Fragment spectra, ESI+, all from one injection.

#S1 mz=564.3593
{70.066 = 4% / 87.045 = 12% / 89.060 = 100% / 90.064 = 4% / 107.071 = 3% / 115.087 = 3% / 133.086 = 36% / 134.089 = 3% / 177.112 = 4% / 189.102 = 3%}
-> C24H50O13, [M+NH4]+: dodecaethylene glycol or an isomer (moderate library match). OCCOCCOCCOCCOCCOCCOCCOCCOCCOCCOCCOCCO. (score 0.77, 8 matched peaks). RT = 3.4 min.
Peak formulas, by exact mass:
  m/z 87.045 C4H7O2+
  m/z 89.060 C4H9O2+
  m/z 177.112 C8H17O4+

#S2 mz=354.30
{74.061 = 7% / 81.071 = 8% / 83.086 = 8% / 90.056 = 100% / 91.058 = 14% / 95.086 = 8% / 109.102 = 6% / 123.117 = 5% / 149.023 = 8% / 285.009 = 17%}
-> Level 3: C21H39NO3 | [M+H]+ | FA 18:1 amide of alanine or isomer. RT = 31.0 min.
Peak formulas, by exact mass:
  m/z 81.071 C6H9+
  m/z 83.086 C6H11+
  m/z 90.056 C3H8NO2+
  m/z 95.086 C7H11+
  m/z 109.102 C8H13+
  m/z 123.117 C9H15+

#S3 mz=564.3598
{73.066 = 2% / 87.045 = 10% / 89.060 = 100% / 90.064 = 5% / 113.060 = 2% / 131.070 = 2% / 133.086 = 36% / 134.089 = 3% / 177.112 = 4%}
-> Level 3: C24H50O13 | [M+NH4]+ | dodecaethylene glycol or isomer | C(COCCOCCOCCOCCOCCOCCOCCOCCOCCOCCO)OCCO. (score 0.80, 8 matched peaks). RT = 4.1 min.
Peak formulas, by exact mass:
  m/z 73.066 C4H9O+
  m/z 87.045 C4H7O2+
  m/z 89.060 C4H9O2+
  m/z 131.070 C6H11O3+
  m/z 177.112 C8H17O4+

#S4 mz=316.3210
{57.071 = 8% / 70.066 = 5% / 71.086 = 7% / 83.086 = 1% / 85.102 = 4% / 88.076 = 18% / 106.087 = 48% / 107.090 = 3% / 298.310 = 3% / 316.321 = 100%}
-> Not annotated. RT = 28.5 min

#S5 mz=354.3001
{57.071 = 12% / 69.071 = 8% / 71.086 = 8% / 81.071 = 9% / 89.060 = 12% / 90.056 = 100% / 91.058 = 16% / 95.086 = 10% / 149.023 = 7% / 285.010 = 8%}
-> Tentative: FA 18:1 amide of sarcosine (C21H39NO3, [M+H]+). The spectrum does not separate it from FA 18:1 amide of alanine. RT = 29.2 min.
Peak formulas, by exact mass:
  m/z 57.071 C4H9+
  m/z 69.071 C5H9+
  m/z 71.086 C5H11+
  m/z 81.071 C6H9+
  m/z 90.056 C3H8NO2+
  m/z 95.086 C7H11+

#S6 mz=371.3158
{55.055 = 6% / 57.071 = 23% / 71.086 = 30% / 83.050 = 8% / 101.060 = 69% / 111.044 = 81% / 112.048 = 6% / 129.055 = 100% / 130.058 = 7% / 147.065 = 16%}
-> [M+H]+ of Di(2-ethylhexyl) adipate (C22H42O4); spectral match. CCCCC(CC)COC(=O)CCCCC(=O)OCC(CC)CCCC. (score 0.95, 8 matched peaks). RT = 38.6 min.
Peak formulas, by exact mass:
  m/z 55.055 C4H7+
  m/z 57.071 C4H9+ from *CCCC
  m/z 71.086 C5H11+
  m/z 83.050 C5H7O+
  m/z 101.060 C5H9O2+
  m/z 111.044 C6H7O2+
  m/z 129.055 C6H9O3+
  m/z 147.065 C6H11O4+

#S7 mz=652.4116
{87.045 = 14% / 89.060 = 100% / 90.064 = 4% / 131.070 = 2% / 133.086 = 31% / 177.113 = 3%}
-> Formula C28H58O15, ion [M+NH4]+. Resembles HO-PEG14-OH (OCCOCCOCCOCCOCCOCCOCCOCCOCCOCCOCCOCCOCCOCCO) but not peak for peak; possibly an isomer. RT = 4.9 min.
Peak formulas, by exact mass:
  m/z 87.045 C4H7O2+
  m/z 89.060 C4H9O2+
  m/z 131.070 C6H11O3+
  m/z 177.113 C8H17O4+

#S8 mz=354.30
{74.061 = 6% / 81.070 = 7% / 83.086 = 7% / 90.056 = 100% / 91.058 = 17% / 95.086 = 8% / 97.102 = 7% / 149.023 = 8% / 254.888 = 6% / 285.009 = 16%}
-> [M+H]+ of C21H39NO3. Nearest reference: FA 18:1 amide of alanine; the fit is partial. Double-bond position and branching are not determined. RT = 30.7 min.
Peak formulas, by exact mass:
  m/z 81.070 C6H9+
  m/z 83.086 C6H11+
  m/z 90.056 C3H8NO2+
  m/z 95.086 C7H11+
  m/z 97.102 C7H13+

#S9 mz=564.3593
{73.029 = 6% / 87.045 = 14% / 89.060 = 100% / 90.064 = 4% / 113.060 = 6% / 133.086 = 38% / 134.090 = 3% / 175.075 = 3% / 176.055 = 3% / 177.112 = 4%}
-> Formula C24H50O13, ion [M+NH4]+. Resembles dodecaethylene glycol (OCCOCCOCCOCCOCCOCCOCCOCCOCCOCCOCCOCCO) but not peak for peak; possibly an isomer. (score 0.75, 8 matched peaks). RT = 4.7 min.
Peak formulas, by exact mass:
  m/z 87.045 C4H7O2+
  m/z 89.060 C4H9O2+
  m/z 177.112 C8H17O4+

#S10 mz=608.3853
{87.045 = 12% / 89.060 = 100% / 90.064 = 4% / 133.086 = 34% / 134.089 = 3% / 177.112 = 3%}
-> Formula C26H54O14, ion [M+NH4]+. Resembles HO-PEG13-OH (OCCOCCOCCOCCOCCOCCOCCOCCOCCOCCOCCOCCOCCO) but not peak for peak; possibly an isomer. RT = 4.7 min.
Peak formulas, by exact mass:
  m/z 87.045 C4H7O2+
  m/z 89.060 C4H9O2+
  m/z 177.112 C8H17O4+

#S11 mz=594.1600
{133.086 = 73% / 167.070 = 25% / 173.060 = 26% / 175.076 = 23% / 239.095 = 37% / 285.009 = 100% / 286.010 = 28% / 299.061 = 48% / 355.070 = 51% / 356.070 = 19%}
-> Unassigned. RT = 15.4 min

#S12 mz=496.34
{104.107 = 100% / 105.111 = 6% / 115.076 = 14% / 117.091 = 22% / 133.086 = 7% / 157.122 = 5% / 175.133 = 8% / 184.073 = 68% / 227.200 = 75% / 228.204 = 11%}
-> [M+H]+ of LPC 16:0, C24H50NO7P (rule-based lipid annotation). RT = 31.4 min.
Peak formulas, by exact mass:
  m/z 104.107 C5H14NO+
  m/z 115.076 C6H11O2+
  m/z 117.091 C6H13O2+
  m/z 157.122 C9H17O2+
  m/z 184.073 C5H15NO4P+

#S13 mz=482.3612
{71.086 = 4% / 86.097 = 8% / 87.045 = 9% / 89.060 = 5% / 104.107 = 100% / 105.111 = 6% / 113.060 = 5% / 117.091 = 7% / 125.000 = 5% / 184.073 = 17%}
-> Tentative: LPC O-16:0 (C24H52NO6P, [M+H]+). The spectrum gives chain length, not branching or attachment site. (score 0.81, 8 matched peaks). RT = 35.9 min.
Peak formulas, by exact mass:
  m/z 71.086 C5H11+
  m/z 86.097 C5H12N+
  m/z 104.107 C5H14NO+
  m/z 125.000 C2H6O4P+
  m/z 184.073 C5H15NO4P+

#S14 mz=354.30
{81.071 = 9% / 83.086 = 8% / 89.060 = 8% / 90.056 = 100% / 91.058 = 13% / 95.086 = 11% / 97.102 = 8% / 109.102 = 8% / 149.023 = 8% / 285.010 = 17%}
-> Tentative: FA 18:1 amide of alanine (C21H39NO3, [M+H]+). RT = 31.6 min.
Peak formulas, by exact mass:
  m/z 81.071 C6H9+
  m/z 83.086 C6H11+
  m/z 90.056 C3H8NO2+
  m/z 95.086 C7H11+
  m/z 97.102 C7H13+
  m/z 109.102 C8H13+

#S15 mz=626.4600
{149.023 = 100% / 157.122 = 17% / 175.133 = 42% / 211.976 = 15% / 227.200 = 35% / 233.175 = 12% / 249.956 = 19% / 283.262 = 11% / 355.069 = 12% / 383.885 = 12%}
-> No annotation. RT = 38.4 min

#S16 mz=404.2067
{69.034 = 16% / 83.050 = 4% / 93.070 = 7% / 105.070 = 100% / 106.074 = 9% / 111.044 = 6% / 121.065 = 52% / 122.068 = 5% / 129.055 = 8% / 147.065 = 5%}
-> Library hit: Prazobind; C23H27N5O3; [M+H-H2O]+; COc1cc2nc(N3CCN(C(=O)C4=CC5C=CC4CC5)CC3)nc(N)c2cc1OC. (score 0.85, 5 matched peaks). RT = 20.6 min.
Peak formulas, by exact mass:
  m/z 69.034 C4H5O+
  m/z 93.070 C7H9+
  m/z 105.070 C8H9+ from *C1=CC2C=CC1CC2
  m/z 121.065 C8H9O+

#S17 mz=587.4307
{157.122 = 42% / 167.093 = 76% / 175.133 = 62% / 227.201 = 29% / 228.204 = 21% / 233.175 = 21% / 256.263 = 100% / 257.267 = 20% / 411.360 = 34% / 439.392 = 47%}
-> Not annotated. RT = 35.1 min

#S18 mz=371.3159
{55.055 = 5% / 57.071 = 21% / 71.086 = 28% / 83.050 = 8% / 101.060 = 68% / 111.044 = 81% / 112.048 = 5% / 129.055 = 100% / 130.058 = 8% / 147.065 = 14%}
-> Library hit: Di(2-ethylhexyl) adipate; C22H42O4; [M+H]+; CCCCC(CC)COC(=O)CCCCC(=O)OCC(CC)CCCC. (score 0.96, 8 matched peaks). RT = 38.9 min.
Peak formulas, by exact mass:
  m/z 55.055 C4H7+
  m/z 57.071 C4H9+ from *CCCC
  m/z 71.086 C5H11+
  m/z 83.050 C5H7O+
  m/z 101.060 C5H9O2+
  m/z 111.044 C6H7O2+
  m/z 129.055 C6H9O3+
  m/z 147.065 C6H11O4+

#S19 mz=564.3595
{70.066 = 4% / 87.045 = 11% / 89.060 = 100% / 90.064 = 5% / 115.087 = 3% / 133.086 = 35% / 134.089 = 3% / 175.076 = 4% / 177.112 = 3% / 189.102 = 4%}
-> C24H50O13, [M+NH4]+: dodecaethylene glycol or an isomer (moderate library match). OCCOCCOCCOCCOCCOCCOCCOCCOCCOCCOCCOCCO. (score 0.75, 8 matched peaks). RT = 3.7 min.
Peak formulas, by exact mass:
  m/z 87.045 C4H7O2+
  m/z 89.060 C4H9O2+

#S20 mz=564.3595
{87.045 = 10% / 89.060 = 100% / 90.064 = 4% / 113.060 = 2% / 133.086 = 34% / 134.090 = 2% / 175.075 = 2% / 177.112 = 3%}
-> [M+NH4]+ of C24H50O13. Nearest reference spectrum dodecaethylene glycol, OCCOCCOCCOCCOCCOCCOCCOCCOCCOCCOCCOCCO; the fit is partial, so an isomer is as likely. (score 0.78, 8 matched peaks). RT = 3.9 min.
Peak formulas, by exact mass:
  m/z 87.045 C4H7O2+
  m/z 89.060 C4H9O2+
  m/z 177.112 C8H17O4+

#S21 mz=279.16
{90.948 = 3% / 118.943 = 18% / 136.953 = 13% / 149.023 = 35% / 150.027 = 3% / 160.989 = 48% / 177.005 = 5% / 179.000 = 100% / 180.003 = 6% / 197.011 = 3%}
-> Unknown. RT = 22.0 min

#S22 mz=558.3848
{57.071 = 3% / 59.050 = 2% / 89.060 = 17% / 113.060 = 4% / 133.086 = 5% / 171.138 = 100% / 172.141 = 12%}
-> Not annotated. RT = 21.0 min

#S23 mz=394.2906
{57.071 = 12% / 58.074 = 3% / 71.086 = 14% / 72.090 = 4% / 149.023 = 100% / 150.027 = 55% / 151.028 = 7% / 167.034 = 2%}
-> No confident match or formula. RT = 37.6 min

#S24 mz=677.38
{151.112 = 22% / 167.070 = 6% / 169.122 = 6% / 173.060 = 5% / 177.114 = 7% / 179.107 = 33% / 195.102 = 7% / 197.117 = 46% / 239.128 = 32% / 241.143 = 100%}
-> Unassigned. RT = 14.8 min

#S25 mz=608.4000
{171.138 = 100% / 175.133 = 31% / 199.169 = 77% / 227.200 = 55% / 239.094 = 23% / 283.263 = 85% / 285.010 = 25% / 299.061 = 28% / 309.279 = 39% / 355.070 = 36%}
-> No annotation. RT = 36.3 min

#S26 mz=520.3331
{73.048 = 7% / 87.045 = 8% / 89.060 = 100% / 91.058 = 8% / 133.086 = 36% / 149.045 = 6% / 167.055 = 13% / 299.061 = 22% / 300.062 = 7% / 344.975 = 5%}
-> Formula C22H46O12, ion [M+NH4]+. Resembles undecaethylene glycol (C(COCCOCCOCCOCCOCCOCCOCCO)OCCOCCOCCO) but not peak for peak; possibly an isomer. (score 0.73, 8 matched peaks). RT = 4.1 min.
Peak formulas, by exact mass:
  m/z 87.045 C4H7O2+
  m/z 89.060 C4H9O2+

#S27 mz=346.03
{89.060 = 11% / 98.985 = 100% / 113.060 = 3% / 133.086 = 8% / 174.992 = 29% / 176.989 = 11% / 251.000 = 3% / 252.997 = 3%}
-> Unassigned. RT = 17.9 min

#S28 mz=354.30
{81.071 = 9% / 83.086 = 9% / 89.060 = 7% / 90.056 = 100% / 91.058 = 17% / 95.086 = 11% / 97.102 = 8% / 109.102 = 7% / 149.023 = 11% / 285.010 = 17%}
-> Tentative: FA 18:1 amide of alanine (C21H39NO3, [M+H]+). Double-bond position and branching are not determined. RT = 31.4 min.
Peak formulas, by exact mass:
  m/z 81.071 C6H9+
  m/z 83.086 C6H11+
  m/z 90.056 C3H8NO2+
  m/z 95.086 C7H11+
  m/z 97.102 C7H13+
  m/z 109.102 C8H13+

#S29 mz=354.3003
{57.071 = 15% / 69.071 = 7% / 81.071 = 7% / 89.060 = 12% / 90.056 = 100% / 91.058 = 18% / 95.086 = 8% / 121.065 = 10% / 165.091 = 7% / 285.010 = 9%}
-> Level 3: C21H39NO3 | [M+H]+ | FA 18:1 amide of sarcosine or isomer. Could also be FA 18:1 amide of alanine. RT = 29.6 min.
Peak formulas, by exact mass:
  m/z 57.071 C4H9+
  m/z 69.071 C5H9+
  m/z 81.071 C6H9+
  m/z 90.056 C3H8NO2+
  m/z 95.086 C7H11+

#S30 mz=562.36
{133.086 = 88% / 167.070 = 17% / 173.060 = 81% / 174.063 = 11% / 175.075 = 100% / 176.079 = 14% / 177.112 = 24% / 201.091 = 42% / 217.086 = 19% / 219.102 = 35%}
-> Unknown. RT = 9.1 min

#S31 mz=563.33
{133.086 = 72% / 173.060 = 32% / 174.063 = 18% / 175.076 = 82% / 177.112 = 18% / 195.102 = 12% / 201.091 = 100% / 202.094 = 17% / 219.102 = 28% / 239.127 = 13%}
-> Not annotated. RT = 9.9 min

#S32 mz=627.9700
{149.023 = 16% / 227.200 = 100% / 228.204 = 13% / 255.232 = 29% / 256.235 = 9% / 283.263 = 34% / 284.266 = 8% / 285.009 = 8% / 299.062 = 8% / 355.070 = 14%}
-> Not annotated. RT = 31.3 min

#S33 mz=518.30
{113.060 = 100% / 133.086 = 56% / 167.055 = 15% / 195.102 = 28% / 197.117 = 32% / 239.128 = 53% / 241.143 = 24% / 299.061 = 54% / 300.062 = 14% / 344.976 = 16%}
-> Unassigned. RT = 15.0 min

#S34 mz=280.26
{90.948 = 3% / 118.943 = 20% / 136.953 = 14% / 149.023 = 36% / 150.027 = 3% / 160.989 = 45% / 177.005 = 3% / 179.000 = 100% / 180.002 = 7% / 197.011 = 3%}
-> Not annotated. RT = 26.8 min

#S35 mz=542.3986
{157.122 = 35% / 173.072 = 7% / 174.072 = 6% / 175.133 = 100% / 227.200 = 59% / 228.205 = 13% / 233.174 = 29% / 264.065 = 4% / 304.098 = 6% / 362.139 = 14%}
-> Unknown. RT = 36.2 min

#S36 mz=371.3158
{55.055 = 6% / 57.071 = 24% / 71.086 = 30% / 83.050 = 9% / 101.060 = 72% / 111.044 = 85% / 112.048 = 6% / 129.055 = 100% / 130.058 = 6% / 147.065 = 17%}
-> Level 2: Di(2-ethylhexyl) adipate | C22H42O4 | [M+H]+ | CCCCC(CC)COC(=O)CCCCC(=O)OCC(CC)CCCC Regioisomers cannot be ruled out by MS2. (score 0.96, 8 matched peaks). RT = 39.1 min.
Peak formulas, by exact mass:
  m/z 55.055 C4H7+
  m/z 57.071 C4H9+ from *CCCC
  m/z 71.086 C5H11+
  m/z 83.050 C5H7O+
  m/z 101.060 C5H9O2+
  m/z 111.044 C6H7O2+
  m/z 129.055 C6H9O3+
  m/z 147.065 C6H11O4+

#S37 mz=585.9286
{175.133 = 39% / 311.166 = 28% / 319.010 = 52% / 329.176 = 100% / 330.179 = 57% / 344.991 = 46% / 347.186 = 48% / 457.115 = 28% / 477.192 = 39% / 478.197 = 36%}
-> Unassigned. RT = 38.6 min

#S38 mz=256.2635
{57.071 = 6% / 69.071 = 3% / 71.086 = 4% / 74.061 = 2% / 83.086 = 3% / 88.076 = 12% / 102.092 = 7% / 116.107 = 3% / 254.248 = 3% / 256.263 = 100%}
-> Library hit: Palmitamide; C16H33NO; [M+H]+; CCCCCCCCCCCCCCCC(N)=O. Lipid shorthand: FA 16:0 amide. Chain isomers are possible. RT = 29.9 min.
Peak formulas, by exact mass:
  m/z 57.071 C4H9+
  m/z 69.071 C5H9+
  m/z 71.086 C5H11+
  m/z 74.061 C3H8NO+
  m/z 83.086 C6H11+
  m/z 88.076 C4H10NO+
  m/z 102.092 C5H12NO+
  m/z 116.107 C6H14NO+
  m/z 256.263 C16H34NO+ precursor

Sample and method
Organism: Theonella swinhoei
Instrument: Q Exactive
Run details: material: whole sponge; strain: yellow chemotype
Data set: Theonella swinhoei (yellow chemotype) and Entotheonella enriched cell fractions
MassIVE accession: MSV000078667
